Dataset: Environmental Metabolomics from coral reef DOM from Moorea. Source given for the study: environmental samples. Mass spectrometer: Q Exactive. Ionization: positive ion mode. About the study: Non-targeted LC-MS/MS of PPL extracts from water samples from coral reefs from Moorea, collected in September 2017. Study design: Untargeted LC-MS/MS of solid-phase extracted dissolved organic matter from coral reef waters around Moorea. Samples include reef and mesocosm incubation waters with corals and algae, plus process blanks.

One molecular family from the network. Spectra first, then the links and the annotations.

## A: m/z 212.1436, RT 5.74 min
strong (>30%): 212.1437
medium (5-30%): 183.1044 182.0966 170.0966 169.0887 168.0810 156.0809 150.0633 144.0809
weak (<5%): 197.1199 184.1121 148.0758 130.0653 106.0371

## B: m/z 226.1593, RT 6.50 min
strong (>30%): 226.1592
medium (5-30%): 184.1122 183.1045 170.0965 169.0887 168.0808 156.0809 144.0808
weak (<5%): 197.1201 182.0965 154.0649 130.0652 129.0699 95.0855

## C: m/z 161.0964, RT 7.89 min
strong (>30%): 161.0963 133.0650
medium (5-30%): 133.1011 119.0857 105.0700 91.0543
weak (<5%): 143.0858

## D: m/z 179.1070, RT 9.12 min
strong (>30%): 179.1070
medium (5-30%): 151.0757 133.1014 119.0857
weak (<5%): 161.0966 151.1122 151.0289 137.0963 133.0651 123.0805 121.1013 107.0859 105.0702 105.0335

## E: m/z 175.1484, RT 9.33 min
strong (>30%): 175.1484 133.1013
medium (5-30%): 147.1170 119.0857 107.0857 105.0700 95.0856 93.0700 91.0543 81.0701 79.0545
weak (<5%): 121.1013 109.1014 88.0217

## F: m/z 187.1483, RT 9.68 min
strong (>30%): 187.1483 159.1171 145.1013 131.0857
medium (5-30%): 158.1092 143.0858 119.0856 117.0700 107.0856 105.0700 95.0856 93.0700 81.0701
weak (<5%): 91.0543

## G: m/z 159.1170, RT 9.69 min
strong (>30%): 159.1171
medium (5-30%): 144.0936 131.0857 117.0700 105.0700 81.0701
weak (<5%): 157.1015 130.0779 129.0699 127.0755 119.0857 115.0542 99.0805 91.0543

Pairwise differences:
C to D: +18.0106, +H2O
G to C: +1.9794, +O -CH2
G to F: +28.0313, +C2H4
E to F: +11.9999, +C
F to B: +39.0110, +C2HN
A to B: +14.0156, +CH2

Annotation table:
D: Assigned ions: 151.0757 C9H11O2+, 133.1014 C10H13+, 133.0651 C9H9O+, 119.0857 C9H11+. C11H14O2, [M+H]+: 5-phenylvaleric acid or an isomer (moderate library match). C(CCCC(=O)O)c1ccccc1. Class: Lipids and lipid-like molecules > Fatty Acyls.
C: Ion formula C11H13O+; adduct and structure open.
G: Ion formula C12H15+; adduct and structure open. Possibly an in-source product of F.
F: Assigned ions: 159.1171 C12H15+, 145.1013 C11H13+. Ion formula C14H19+; adduct and structure open.
E: Ion formula C13H19+; adduct and structure open.
B: Ion formula C16H20N+; adduct and structure open.
A: Ion formula C15H18N+; adduct and structure open.
